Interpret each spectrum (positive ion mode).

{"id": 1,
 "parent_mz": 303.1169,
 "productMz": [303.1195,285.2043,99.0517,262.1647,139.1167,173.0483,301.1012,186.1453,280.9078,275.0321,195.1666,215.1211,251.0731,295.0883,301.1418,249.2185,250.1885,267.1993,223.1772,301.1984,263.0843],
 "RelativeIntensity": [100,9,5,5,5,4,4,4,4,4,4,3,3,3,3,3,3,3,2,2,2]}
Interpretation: Unassigned. tR 5.1 min.

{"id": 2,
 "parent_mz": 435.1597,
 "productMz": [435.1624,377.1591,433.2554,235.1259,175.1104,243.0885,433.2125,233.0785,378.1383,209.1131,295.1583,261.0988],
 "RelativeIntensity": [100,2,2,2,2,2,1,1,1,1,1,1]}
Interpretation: No confident match or formula. tR 4.2 min.

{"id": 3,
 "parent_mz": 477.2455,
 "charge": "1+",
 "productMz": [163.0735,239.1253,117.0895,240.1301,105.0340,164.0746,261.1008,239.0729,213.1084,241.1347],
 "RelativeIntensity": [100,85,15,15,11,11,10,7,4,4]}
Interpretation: Ion formula C26H37O8+; adduct and structure open. Likely class: Benzene and substituted derivatives. Confidence 0.99. tR 4.1 min.
Peak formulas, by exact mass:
  105.0340 C7H5O+
  117.0895 C6H13O2+
  163.0735 C10H11O2+
  239.0729 C15H11O3+
  239.1253 C13H19O4+

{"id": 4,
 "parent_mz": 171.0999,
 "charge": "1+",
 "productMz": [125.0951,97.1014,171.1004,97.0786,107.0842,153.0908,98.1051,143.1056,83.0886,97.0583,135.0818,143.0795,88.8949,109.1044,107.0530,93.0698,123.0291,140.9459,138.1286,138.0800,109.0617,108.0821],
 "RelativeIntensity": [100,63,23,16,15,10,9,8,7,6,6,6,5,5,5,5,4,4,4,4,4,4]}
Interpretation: Ion formula C9H15O3+; adduct and structure open. Confidence 0.98. tR 3.1 min.
Chance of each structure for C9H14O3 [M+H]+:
  0.05 3-butyl-3-methyloxolane-2,5-dione, CCCCC1(C)CC(=O)OC1=O
  0.05 3,3,4,4-tetramethyloxane-2,6-dione, CC1(C)CC(=O)OC(=O)C1(C)C
  0.03 3-methyl-3-propyloxane-2,6-dione, CCCC1(C)CCC(=O)OC1=O
  0.87 not listed
Peak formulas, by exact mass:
  93.0698 C7H9+ loss of C2H6O3
  97.1014 C7H13+ loss of C2H2O3
  107.0842 C8H11+ loss of CH2O2 + H2O
  125.0951 C8H13O+ loss of CH2O2
  135.0818 C9H11O+ loss of 2 H2O
  143.1056 C8H15O2+ loss of CO
  153.0908 C9H13O2+ loss of H2O
  171.1004 C9H15O3+ (precursor)

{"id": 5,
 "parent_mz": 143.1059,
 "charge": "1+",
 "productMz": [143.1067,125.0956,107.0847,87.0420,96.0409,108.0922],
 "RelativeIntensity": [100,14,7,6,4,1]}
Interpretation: C8H15O2+; most likely C8H14O2 as [M+H]+. No structure assigned. Confidence 0.97. tR 4.4 min.
Chance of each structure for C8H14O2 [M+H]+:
  0.37 gamma-Octanolactone, CCCCC1CCC(=O)O1
  0.05 2-but-3-enyloxolan-2-ol, C=CCCC1(O)CCCO1
  0.05 1-(5-methyloxolan-2-yl)propan-2-one, CC(=O)CC1CCC(C)O1
  0.53 not listed
Peak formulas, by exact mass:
  107.0847 C8H11+ loss of 2 H2O
  125.0956 C8H13O+ loss of H2O
  143.1067 C8H15O2+ (precursor)

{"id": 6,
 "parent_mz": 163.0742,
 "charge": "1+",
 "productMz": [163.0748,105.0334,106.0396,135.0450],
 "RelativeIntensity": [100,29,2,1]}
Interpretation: Ion formula C10H11O2+; adduct and structure open. May be an in-source fragment. Confidence 0.95. tR 3.9 min.
Peak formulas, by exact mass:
  105.0334 C7H5O+ loss of C3H6O
  135.0450 C8H7O2+ loss of C2H4
  163.0748 C10H11O2+ (precursor)

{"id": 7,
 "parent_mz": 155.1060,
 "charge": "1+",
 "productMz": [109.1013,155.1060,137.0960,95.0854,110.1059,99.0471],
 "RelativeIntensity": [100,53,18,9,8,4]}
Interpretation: Ion formula C9H15O2+; adduct and structure open. Confidence 1.00. tR 4.3 min.
Peak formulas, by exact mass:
  95.0854 C7H11+ loss of C2H4O2
  109.1013 C8H13+ loss of CH2O2
  137.0960 C9H13O+ loss of H2O
  155.1060 C9H15O2+ (precursor)

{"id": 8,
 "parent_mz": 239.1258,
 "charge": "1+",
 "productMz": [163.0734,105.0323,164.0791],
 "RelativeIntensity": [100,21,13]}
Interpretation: C13H19O4+; most likely C13H18O4 as [M+H]+. No structure assigned. Likely class: Benzene and substituted derivatives. Confidence 1.00. tR 3.9 min.
Chance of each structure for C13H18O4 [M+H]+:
  0.30 1-(2-hydroxypropoxy)propan-2-yl benzoate, CC(O)COCC(C)OC(=O)c1ccccc1
  0.12 3-(3-hydroxypropoxy)propyl benzoate, O=C(OCCCOCCCO)c1ccccc1
  0.06 2-(2-hydroxypropoxy)propyl benzoate, CC(O)COC(C)COC(=O)c1ccccc1
  0.06 1-(1-hydroxypropan-2-yloxy)propan-2-yl benzoate, CC(CO)OCC(C)OC(=O)c1ccccc1
  0.03 2-(1-hydroxypropan-2-yloxy)propyl benzoate, CC(CO)OC(C)COC(=O)c1ccccc1
  0.43 not listed
Peak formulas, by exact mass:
  105.0323 C7H5O+
  163.0734 C10H11O2+ loss of C3H8O2

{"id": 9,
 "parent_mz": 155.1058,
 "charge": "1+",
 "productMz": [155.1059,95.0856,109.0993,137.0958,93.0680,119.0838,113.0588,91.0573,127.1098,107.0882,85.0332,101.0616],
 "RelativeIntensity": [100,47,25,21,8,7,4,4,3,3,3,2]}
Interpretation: Ion formula C9H15O2+; adduct and structure open. Confidence 1.00. tR 3.5 min.
Peak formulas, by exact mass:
  93.0680 C7H9+ loss of C2H6O2
  95.0856 C7H11+ loss of C2H4O2
  109.0993 C8H13+ loss of CH2O2
  113.0588 C6H9O2+ loss of C3H6
  119.0838 C9H11+ loss of 2 H2O
  137.0958 C9H13O+ loss of H2O
  155.1059 C9H15O2+ (precursor)

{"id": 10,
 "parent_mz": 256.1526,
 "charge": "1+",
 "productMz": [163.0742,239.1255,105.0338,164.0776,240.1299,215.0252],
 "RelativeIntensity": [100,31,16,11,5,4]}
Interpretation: C13H22NO4+; most likely C13H18O4 as [M+NH4]+. No structure assigned. Likely class: Benzene and substituted derivatives. Confidence 0.96. tR 4.0 min.
Chance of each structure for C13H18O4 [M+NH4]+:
  0.28 1-(2-hydroxypropoxy)propan-2-yl benzoate, CC(O)COCC(C)OC(=O)c1ccccc1
  0.09 1-(1-hydroxypropan-2-yloxy)propan-2-yl benzoate, CC(CO)OCC(C)OC(=O)c1ccccc1
  0.07 2-(2-hydroxypropoxy)propyl benzoate, CC(O)COC(C)COC(=O)c1ccccc1
  0.03 2-(1-hydroxypropan-2-yloxy)propyl benzoate, CC(CO)OC(C)COC(=O)c1ccccc1
  0.53 not listed
Peak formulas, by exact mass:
  105.0338 C7H5O+
  163.0742 C10H11O2+ loss of C3H11NO2
  239.1255 C13H19O4+ loss of NH3

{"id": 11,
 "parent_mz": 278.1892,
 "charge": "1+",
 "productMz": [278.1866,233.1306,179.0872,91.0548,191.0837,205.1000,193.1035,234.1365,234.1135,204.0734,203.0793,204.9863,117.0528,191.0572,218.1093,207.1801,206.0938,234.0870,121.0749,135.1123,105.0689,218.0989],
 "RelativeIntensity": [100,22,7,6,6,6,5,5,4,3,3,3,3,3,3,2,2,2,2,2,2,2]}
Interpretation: Ion formula C20H24N+; adduct and structure open. Confidence 1.00. tR 4.2 min.
Peak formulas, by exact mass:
  91.0548 C7H7+
  105.0689 C8H9+
  179.0872 C14H11+ loss of C6H13N
  191.0837 C15H11+ loss of C5H13N
  205.1000 C16H13+ loss of C4H11N
  233.1306 C18H17+ loss of C2H7N

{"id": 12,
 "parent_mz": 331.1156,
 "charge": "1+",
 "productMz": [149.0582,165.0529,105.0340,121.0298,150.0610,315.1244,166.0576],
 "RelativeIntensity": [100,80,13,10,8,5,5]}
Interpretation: C18H19O6+; most likely C18H18O6 as [M+H]+. No structure assigned. Likely class: Benzene and substituted derivatives. Confidence 0.99. tR 5.6 min.
Chance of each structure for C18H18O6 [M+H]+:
  0.17 O=C(OCCOCCOC(=O)c1ccc(O)cc1)c1ccccc1 (in silico)
  0.06 O=C(OCCOCCOC(=O)c1ccccc1O)c1ccccc1 (in silico)
  0.77 not listed
Peak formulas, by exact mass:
  105.0340 C7H5O+
  121.0298 C7H5O2+
  149.0582 C9H9O2+
  165.0529 C9H9O3+

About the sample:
Source given for the study: environmental samples
Instrument: maXis
Study design: Soil swabs were collected near human cadavers placed outdoors at three facilities across four seasons to follow metabolite changes during decomposition. Blank swabs and solvent blanks were included.
Treatment: cadaver decomposition
Setting: temperate forest facility
Material: soil swab near human cadaver
Method: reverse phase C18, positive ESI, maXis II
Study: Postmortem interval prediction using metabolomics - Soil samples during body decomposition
